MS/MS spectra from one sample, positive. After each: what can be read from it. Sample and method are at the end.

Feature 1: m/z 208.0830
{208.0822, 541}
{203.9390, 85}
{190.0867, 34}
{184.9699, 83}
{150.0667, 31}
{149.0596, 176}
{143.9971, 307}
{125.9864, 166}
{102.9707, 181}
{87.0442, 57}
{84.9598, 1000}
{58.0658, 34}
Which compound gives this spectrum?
No annotation. RT 0.6 min.

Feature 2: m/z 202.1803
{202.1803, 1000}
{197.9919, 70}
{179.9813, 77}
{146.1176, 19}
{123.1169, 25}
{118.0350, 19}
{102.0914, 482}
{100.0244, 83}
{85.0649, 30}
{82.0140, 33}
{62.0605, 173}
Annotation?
Formula C11H23NO2, ion [M+H]+. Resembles 4-Hydroxy-1-(2-hydroxyethyl)-2,2,6,6-tetramethylpiperidine (CC1(C)CC(O)CC(C)(C)N1CCO) but not peak for peak; possibly an isomer. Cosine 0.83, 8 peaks. RT 0.3 min.
Peak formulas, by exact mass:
- m/z 62.0605 C2H8NO+
- m/z 85.0649 C5H9O+
- m/z 102.0914 C5H12NO+
- m/z 123.1169 C9H15+
- m/z 146.1176 C7H16NO2+
- m/z 202.1803 C11H24NO2+ precursor

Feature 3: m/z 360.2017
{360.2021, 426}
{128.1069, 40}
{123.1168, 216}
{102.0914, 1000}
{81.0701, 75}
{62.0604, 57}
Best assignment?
Ion C17H30NO7+, likely [M+H]+ of C17H29NO7; structure open. Confidence 0.92. RT 1.3 min.
Peak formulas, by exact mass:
- m/z 62.0604 C2H8NO+
- m/z 81.0701 C6H9+
- m/z 102.0914 C5H12NO+
- m/z 123.1168 C9H15+
- m/z 128.1069 C7H14NO+
- m/z 360.2021 C17H30NO7+ precursor
Structure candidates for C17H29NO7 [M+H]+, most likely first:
- CC1(C)CC(OC(=O)CC(CC(=O)O)C(=O)O)CC(C)(C)N1CCO (in silico) 0.13
- something else 0.87

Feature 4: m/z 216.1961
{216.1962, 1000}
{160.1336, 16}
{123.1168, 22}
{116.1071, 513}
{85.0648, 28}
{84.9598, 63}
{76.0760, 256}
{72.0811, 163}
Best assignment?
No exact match. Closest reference: 4-Hydroxy-1-(2-hydroxyethyl)-2,2,6,6-tetramethylpiperidine, CC1(C)CC(O)CC(C)(C)N1CCO ([M+H]+ 202.1802), shifted by +14.0157 (+CH2). Formula C12H25NO2, [M+H]+. The scaffold is a hypothesis. RT 0.4 min.
Peak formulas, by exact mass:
- m/z 72.0811 C4H10N+
- m/z 76.0760 C3H10NO+
- m/z 85.0648 C5H9O+
- m/z 116.1071 C6H14NO+
- m/z 123.1168 C9H15+
- m/z 216.1962 C12H26NO2+ precursor

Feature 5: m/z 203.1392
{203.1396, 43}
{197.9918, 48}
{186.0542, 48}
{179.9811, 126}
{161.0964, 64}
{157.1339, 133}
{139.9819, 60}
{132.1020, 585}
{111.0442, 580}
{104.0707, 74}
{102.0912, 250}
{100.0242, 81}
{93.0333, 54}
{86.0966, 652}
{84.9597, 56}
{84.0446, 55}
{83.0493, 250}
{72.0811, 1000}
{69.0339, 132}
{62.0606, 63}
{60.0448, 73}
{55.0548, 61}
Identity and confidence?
Ion C9H19N2O3+, likely [M+H]+ of C9H18N2O3; structure open. Confidence 0.98. RT 0.5 min.
Peak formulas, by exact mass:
- m/z 55.0548 C4H7+
- m/z 60.0448 C2H6NO+
- m/z 62.0606 C2H8NO+
- m/z 69.0339 C4H5O+
- m/z 72.0811 C4H10N+
- m/z 83.0493 C5H7O+
- m/z 84.0446 C4H6NO+
- m/z 86.0966 C5H12N+
- m/z 93.0333 C6H5O+
- m/z 102.0912 C5H12NO+
- m/z 104.0707 C4H10NO2+
- m/z 111.0442 C6H7O2+
- m/z 132.1020 C6H14NO2+
- m/z 157.1339 C8H17N2O+
- m/z 203.1396 C9H19N2O3+ precursor
Structure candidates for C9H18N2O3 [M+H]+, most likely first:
- Ala-Ile, CCC(C)C(NC(=O)C(C)N)C(=O)O 0.22
- Ala-Leu, CC(C)CC(NC(=O)C(C)N)C(=O)O 0.09
- something else 0.69

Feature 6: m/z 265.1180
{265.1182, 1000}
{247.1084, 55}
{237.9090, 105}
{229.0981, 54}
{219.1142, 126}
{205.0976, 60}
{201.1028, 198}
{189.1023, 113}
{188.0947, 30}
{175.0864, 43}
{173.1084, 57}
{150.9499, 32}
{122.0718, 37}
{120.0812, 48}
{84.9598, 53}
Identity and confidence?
Ion C13H17N2O4+, likely [M+H]+ of C13H16N2O4; structure open. Confidence 0.79. RT 1.4 min.
Peak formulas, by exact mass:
- m/z 120.0812 C8H10N+
- m/z 122.0718 C8H10O+•
- m/z 173.1084 C11H13N2+
- m/z 175.0864 C10H11N2O+
- m/z 188.0947 C11H12N2O+•
- m/z 189.1023 C11H13N2O+
- m/z 201.1028 C12H13N2O+
- m/z 205.0976 C11H13N2O2+
- m/z 219.1142 C12H15N2O2+
- m/z 229.0981 C13H13N2O2+
- m/z 247.1084 C13H15N2O3+
- m/z 265.1182 C13H17N2O4+ precursor

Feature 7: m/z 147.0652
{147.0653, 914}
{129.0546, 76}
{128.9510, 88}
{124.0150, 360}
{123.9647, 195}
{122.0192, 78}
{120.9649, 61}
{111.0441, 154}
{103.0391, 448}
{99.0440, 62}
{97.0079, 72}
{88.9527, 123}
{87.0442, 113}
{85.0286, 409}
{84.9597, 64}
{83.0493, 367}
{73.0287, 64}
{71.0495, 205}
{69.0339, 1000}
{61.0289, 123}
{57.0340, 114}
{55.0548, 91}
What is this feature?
The ion is C6H11O4+. Confidence 1.00. RT 0.1 min.
Peak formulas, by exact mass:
- m/z 55.0548 C4H7+
- m/z 57.0340 C3H5O+
- m/z 61.0289 C2H5O2+
- m/z 69.0339 C4H5O+
- m/z 71.0495 C4H7O+
- m/z 73.0287 C3H5O2+
- m/z 83.0493 C5H7O+
- m/z 85.0286 C4H5O2+
- m/z 87.0442 C4H7O2+
- m/z 99.0440 C5H7O2+
- m/z 103.0391 C4H7O3+
- m/z 111.0441 C6H7O2+
- m/z 129.0546 C6H9O3+
- m/z 147.0653 C6H11O4+ precursor

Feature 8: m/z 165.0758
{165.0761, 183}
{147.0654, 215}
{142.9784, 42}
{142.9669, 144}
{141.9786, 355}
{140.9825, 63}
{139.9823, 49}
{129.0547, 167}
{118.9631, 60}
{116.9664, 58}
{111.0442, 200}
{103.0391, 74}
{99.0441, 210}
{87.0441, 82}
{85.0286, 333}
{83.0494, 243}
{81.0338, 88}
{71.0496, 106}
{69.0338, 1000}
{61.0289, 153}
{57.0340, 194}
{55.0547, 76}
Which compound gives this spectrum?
The ion is C6H13O5+. Likely class: Organooxygen compounds. Confidence 1.00. RT 0.2 min.
Peak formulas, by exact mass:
- m/z 55.0547 C4H7+
- m/z 57.0340 C3H5O+
- m/z 61.0289 C2H5O2+
- m/z 69.0338 C4H5O+
- m/z 71.0496 C4H7O+
- m/z 81.0338 C5H5O+
- m/z 83.0494 C5H7O+
- m/z 85.0286 C4H5O2+
- m/z 87.0441 C4H7O2+
- m/z 99.0441 C5H7O2+
- m/z 103.0391 C4H7O3+
- m/z 111.0442 C6H7O2+
- m/z 129.0547 C6H9O3+
- m/z 147.0654 C6H11O4+
- m/z 165.0761 C6H13O5+ precursor
Structure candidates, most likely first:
- Mannitol, OCC(O)C(O)C(O)C(O)CO as [M+H-H2O]+ 0.30
- 1,5-anhydro-glucitol, OCC1OCC(O)C(O)C1O as [M+H]+ 0.08
- 2-(hydroxymethyl)pentane-1,2,3,4,5-pentol, OCC(O)C(O)C(O)(CO)CO as [M+H-H2O]+ 0.04
- OCC(O)C(O)C(O)CC(O)O as [M+H-H2O]+ (in silico) 0.03
- something else 0.55

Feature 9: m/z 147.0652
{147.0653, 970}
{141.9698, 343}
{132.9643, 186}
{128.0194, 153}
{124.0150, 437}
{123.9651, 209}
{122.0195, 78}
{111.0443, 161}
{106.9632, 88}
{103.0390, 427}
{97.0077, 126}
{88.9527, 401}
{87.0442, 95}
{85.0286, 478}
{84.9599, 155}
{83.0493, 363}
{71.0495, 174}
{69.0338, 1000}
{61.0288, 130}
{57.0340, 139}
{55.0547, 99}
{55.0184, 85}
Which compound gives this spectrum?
The ion is C6H11O4+. Possibly formed in the source. Confidence 1.00. RT 0.5 min.
Peak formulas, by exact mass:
- m/z 55.0184 C3H3O+
- m/z 55.0547 C4H7+
- m/z 57.0340 C3H5O+
- m/z 61.0288 C2H5O2+
- m/z 69.0338 C4H5O+
- m/z 71.0495 C4H7O+
- m/z 83.0493 C5H7O+
- m/z 85.0286 C4H5O2+
- m/z 87.0442 C4H7O2+
- m/z 103.0390 C4H7O3+
- m/z 111.0443 C6H7O2+
- m/z 147.0653 C6H11O4+ precursor

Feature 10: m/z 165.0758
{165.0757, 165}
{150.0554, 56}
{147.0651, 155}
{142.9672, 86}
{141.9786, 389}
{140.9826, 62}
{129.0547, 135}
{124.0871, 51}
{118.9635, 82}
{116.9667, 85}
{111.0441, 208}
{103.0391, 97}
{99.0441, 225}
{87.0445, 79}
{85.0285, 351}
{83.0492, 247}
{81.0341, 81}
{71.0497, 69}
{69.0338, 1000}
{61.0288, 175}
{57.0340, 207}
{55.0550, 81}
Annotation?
The ion is C6H13O5+. Likely class: Organooxygen compounds. Confidence 1.00. RT 1.0 min.
Peak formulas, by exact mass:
- m/z 55.0550 C4H7+
- m/z 57.0340 C3H5O+
- m/z 61.0288 C2H5O2+
- m/z 69.0338 C4H5O+
- m/z 71.0497 C4H7O+
- m/z 81.0341 C5H5O+
- m/z 83.0492 C5H7O+
- m/z 85.0285 C4H5O2+
- m/z 87.0445 C4H7O2+
- m/z 99.0441 C5H7O2+
- m/z 103.0391 C4H7O3+
- m/z 111.0441 C6H7O2+
- m/z 129.0547 C6H9O3+
- m/z 147.0651 C6H11O4+
- m/z 165.0757 C6H13O5+ precursor
Structure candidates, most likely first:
- Mannitol, OCC(O)C(O)C(O)C(O)CO as [M+H-H2O]+ 0.30
- 1,5-anhydro-glucitol, OCC1OCC(O)C(O)C1O as [M+H]+ 0.08
- 2-(hydroxymethyl)pentane-1,2,3,4,5-pentol, OCC(O)C(O)C(O)(CO)CO as [M+H-H2O]+ 0.04
- OCC(O)C(O)C(O)CC(O)O as [M+H-H2O]+ (in silico) 0.03
- something else 0.55

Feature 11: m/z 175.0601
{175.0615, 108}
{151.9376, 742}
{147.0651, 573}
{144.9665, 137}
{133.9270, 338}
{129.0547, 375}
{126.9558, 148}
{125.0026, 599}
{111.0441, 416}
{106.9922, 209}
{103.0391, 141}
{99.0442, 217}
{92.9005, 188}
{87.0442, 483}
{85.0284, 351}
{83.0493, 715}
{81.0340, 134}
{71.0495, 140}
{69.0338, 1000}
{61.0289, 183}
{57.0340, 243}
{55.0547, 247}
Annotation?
The ion is C7H11O5+. Confidence 0.99. RT 1.1 min.
Peak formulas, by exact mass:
- m/z 55.0547 C4H7+
- m/z 57.0340 C3H5O+
- m/z 61.0289 C2H5O2+
- m/z 69.0338 C4H5O+
- m/z 71.0495 C4H7O+
- m/z 81.0340 C5H5O+
- m/z 83.0493 C5H7O+
- m/z 85.0284 C4H5O2+
- m/z 87.0442 C4H7O2+
- m/z 99.0442 C5H7O2+
- m/z 103.0391 C4H7O3+
- m/z 111.0441 C6H7O2+
- m/z 129.0547 C6H9O3+
- m/z 147.0651 C6H11O4+
- m/z 175.0615 C7H11O5+ precursor
Structure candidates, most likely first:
- O=COC1COC2C(O)COC12 as [M+H]+ 0.29
- O=COC(CO)C1OCC(O)C1O as [M+H-H2O]+ 0.06
- [2-(3,4-dihydroxyoxolan-2-yl)-2-hydroxyethyl] formate, O=COCC(O)C1OCC(O)C1O as [M+H-H2O]+ 0.03
- something else 0.62

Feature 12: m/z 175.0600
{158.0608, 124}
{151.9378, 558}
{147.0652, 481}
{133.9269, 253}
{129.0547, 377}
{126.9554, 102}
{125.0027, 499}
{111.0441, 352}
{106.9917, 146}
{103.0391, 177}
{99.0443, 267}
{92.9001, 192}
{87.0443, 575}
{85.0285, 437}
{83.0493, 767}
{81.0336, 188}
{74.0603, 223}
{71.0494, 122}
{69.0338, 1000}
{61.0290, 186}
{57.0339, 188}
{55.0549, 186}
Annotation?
The ion is C7H11O5+. Confidence 0.99. RT 0.5 min.
Peak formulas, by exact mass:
- m/z 55.0549 C4H7+
- m/z 57.0339 C3H5O+
- m/z 61.0290 C2H5O2+
- m/z 69.0338 C4H5O+
- m/z 71.0494 C4H7O+
- m/z 81.0336 C5H5O+
- m/z 83.0493 C5H7O+
- m/z 85.0285 C4H5O2+
- m/z 87.0443 C4H7O2+
- m/z 99.0443 C5H7O2+
- m/z 103.0391 C4H7O3+
- m/z 111.0441 C6H7O2+
- m/z 129.0547 C6H9O3+
- m/z 147.0652 C6H11O4+
Structure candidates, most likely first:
- O=COC1COC2C(O)COC12 as [M+H]+ 0.29
- O=COC(CO)C1OCC(O)C1O as [M+H-H2O]+ 0.06
- [2-(3,4-dihydroxyoxolan-2-yl)-2-hydroxyethyl] formate, O=COCC(O)C1OCC(O)C1O as [M+H-H2O]+ 0.03
- something else 0.62

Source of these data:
Source given for the study: environmental samples
Acquired on: Q Exactive
Preparation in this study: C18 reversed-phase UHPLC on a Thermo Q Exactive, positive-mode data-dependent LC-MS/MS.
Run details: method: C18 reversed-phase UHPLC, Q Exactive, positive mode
Data set: EMP 500 Metabolomics
